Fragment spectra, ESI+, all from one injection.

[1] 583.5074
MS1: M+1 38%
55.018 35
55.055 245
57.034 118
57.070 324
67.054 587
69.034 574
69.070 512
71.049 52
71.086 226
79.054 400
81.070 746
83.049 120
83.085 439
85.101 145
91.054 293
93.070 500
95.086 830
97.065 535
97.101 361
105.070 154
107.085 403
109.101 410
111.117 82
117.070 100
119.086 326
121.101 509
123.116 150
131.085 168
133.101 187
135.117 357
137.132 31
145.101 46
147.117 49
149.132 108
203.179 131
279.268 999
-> Ion C39H67O3+; neutral C39H66O3, RDBE 7; structure open. Retention 1088 s. CE 27.5.
Assigned peaks: 279.268 C19H35O+; 203.179 C15H23+; 149.132 C11H17+; 147.117 C11H15+; 145.101 C11H13+; 135.117 C10H15+; 133.101 C10H13+; 131.085 C10H11+; 123.116 C9H15+; 121.101 C9H13+; 119.086 C9H11+; 117.070 C9H9+; 111.117 C8H15+; 109.101 C8H13+; 107.085 C8H11+; 105.070 C8H9+; 97.101 C7H13+; 97.065 C6H9O+; 95.086 C7H11+; 93.070 C7H9+; 91.054 C7H7+; 85.101 C6H13+; 83.085 C6H11+; 83.049 C5H7O+; 81.070 C6H9+; 79.054 C6H7+; 71.086 C5H11+; 71.049 C4H7O+; 69.070 C5H9+; 69.034 C4H5O+; 67.054 C5H7+; 57.070 C4H9+; 57.034 C3H5O+; 55.055 C4H7+

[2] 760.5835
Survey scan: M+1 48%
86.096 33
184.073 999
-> C42H83NO8P+; most likely C42H82NO8P as [M+H]+. No structure assigned. Likely class: Glycerophospholipids. Retention 1089 s. CE 27.5.

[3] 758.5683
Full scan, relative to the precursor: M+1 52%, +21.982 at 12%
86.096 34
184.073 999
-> [M+H]+ of PC 34:2, C42H80NO8P. Retention 1089 s. CE 27.5.

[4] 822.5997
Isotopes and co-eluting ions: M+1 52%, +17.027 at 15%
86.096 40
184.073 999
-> Composition C47H85NO8P+; not identified further. Likely class: Glycerophospholipids. Retention 1089 s. CE 27.5.

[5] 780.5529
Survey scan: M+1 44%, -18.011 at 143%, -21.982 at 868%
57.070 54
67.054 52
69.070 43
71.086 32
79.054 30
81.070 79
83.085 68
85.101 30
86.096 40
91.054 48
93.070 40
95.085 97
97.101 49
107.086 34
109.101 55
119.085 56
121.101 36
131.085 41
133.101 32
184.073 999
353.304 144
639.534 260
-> Composition C44H79NO8P+; not identified further. Likely class: Glycerophospholipids. Retention 1089 s. CE 27.5.
Assigned peaks: 639.534 C42H71O4+; 353.304 C22H41O3+; 131.085 C10H11+; 119.085 C9H11+; 109.101 C8H13+; 97.101 C7H13+; 95.085 C7H11+; 93.070 C7H9+; 91.054 C7H7+; 83.085 C6H11+; 81.070 C6H9+; 69.070 C5H9+; 67.054 C5H7+; 57.070 C4H9+

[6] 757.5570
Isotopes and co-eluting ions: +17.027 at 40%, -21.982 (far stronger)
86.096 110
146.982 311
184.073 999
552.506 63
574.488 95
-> No annotation. Retention 1089 s. CE 27.5.

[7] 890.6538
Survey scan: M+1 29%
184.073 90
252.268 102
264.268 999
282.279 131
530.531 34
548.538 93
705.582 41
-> C48H92NO13+; most likely C48H91NO13 as [M+H]+. No structure assigned. Likely class: Sphingolipids. Retention 1092 s. CE 27.5.
Assigned peaks: 548.538 C36H70NO2+; 282.279 C18H36NO+; 264.268 C18H34N+; 252.268 C17H34N+

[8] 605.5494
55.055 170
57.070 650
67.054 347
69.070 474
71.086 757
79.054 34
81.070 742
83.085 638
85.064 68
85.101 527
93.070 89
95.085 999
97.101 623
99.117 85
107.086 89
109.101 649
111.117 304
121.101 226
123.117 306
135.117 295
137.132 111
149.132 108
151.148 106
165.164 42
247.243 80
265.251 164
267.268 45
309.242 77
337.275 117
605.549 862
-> Composition C39H73O4+; not identified further. Likely class: Glycerolipids. Retention 1092 s. CE 27.5.
Assigned peaks: 605.549 precursor; 337.275 C21H37O3+; 309.242 C19H33O3+; 267.268 C18H35O+; 247.243 C18H31+; 165.164 C12H21+; 151.148 C11H19+; 149.132 C11H17+; 137.132 C10H17+; 135.117 C10H15+; 123.117 C9H15+; 121.101 C9H13+; 111.117 C8H15+; 109.101 C8H13+; 107.086 C8H11+; 99.117 C7H15+; 97.101 C7H13+; 95.085 C7H11+; 93.070 C7H9+; 85.101 C6H13+; 85.064 C5H9O+; 83.085 C6H11+; 81.070 C6H9+; 71.086 C5H11+; 69.070 C5H9+; 67.054 C5H7+; 57.070 C4H9+; 55.055 C4H7+

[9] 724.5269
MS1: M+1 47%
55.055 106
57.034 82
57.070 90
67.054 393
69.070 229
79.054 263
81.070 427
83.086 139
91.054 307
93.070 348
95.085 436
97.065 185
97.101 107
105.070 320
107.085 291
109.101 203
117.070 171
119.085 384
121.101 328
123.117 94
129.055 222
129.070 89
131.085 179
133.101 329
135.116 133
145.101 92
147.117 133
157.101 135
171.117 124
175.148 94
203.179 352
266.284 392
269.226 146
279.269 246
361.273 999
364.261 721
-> Composition C41H75NO7P+; not identified further. Retention 1093 s. CE 27.5.
Assigned peaks: 364.261 C18H39NO4P+; 361.273 C23H37O3+; 279.269 C19H35O+; 269.226 C20H29+; 266.284 C18H36N+; 203.179 C15H23+; 175.148 C13H19+; 171.117 C13H15+; 157.101 C12H13+; 147.117 C11H15+; 145.101 C11H13+; 135.116 C10H15+; 133.101 C10H13+; 131.085 C10H11+; 129.070 C10H9+; 129.055 C6H9O3+; 123.117 C9H15+; 121.101 C9H13+; 119.085 C9H11+; 117.070 C9H9+; 109.101 C8H13+; 107.085 C8H11+; 105.070 C8H9+; 97.101 C7H13+; 97.065 C6H9O+; 95.085 C7H11+; 93.070 C7H9+; 91.054 C7H7+; 83.086 C6H11+; 81.070 C6H9+; 79.054 C6H7+; 69.070 C5H9+; 67.054 C5H7+; 57.070 C4H9+; 57.034 C3H5O+; 55.055 C4H7+

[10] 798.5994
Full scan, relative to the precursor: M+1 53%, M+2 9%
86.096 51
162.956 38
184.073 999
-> Best ion formula, uncertain: C45H85NO8P+. Retention 1093 s. CE 27.5.
Assigned peaks: 86.096 C5H12N+

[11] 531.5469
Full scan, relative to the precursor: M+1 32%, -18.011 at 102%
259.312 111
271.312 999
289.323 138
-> No confident match or formula. Retention 1093 s. CE 27.5.

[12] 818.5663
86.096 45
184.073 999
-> C47H81NO8P+; most likely C47H80NO8P as [M+H]+. No structure assigned. Retention 1093 s. CE 27.5.
Assigned peaks: 86.096 C5H12N+

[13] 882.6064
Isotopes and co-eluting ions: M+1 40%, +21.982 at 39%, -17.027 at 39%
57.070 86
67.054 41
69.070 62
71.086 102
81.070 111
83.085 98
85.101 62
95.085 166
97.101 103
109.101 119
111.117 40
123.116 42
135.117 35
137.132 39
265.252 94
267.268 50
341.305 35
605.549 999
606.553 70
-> PI 36:1, C45H85O13P, [M+NH4]+; phosphatidylinositol by its class-specific fragments. Retention 1093 s. CE 27.5.
Assigned peaks: 605.549 C39H73O4+; 267.268 C18H35O+; 265.252 C18H33O+; 123.116 C9H15+; 111.117 C8H15+; 109.101 C8H13+; 97.101 C7H13+; 95.085 C7H11+; 85.101 C6H13+; 83.085 C6H11+; 81.070 C6H9+; 71.086 C5H11+; 69.070 C5H9+; 67.054 C5H7+; 57.070 C4H9+

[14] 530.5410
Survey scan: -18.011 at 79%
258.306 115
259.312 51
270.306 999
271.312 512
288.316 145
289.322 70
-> Not annotated. Retention 1097 s. CE 27.5.

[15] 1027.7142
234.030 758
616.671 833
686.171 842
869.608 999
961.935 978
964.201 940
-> No annotation. Retention 1099 s. CE 27.5.

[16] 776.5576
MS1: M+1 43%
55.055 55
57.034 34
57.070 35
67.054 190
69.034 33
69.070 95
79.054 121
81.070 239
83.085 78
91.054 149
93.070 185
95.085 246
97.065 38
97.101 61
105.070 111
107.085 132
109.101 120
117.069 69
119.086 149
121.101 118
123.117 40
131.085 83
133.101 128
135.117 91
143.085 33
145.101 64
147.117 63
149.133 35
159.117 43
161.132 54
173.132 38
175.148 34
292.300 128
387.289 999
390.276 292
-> Composition C45H79NO7P+; not identified further. Likely class: Glycerophospholipids. Retention 1099 s. CE 27.5.
Assigned peaks: 390.276 C20H41NO4P+; 387.289 C25H39O3+; 292.300 C20H38N+; 161.132 C12H17+; 159.117 C12H15+; 147.117 C11H15+; 145.101 C11H13+; 135.117 C10H15+; 133.101 C10H13+; 131.085 C10H11+; 121.101 C9H13+; 119.086 C9H11+; 117.069 C9H9+; 109.101 C8H13+; 107.085 C8H11+; 105.070 C8H9+; 97.101 C7H13+; 95.085 C7H11+; 93.070 C7H9+; 91.054 C7H7+; 83.085 C6H11+; 81.070 C6H9+; 79.054 C6H7+; 69.070 C5H9+; 67.054 C5H7+; 55.055 C4H7+

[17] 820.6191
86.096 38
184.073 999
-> Lipid: PC O-40:6 (C48H86NO7P, [M+H]+). Sum composition; the individual chains are not resolved. Retention 1101 s. CE 27.5.

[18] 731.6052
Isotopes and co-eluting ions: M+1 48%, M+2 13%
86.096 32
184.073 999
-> Composition C41H84N2O6P+; not identified further. Retention 1102 s. CE 27.5.

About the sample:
Acquired on: Thermo Q Exactive Orbitrap
Method: positive mode
Run type: pooled QC
Sample metadata: sample source: Heart; material: Heart; genotype: WT
Project: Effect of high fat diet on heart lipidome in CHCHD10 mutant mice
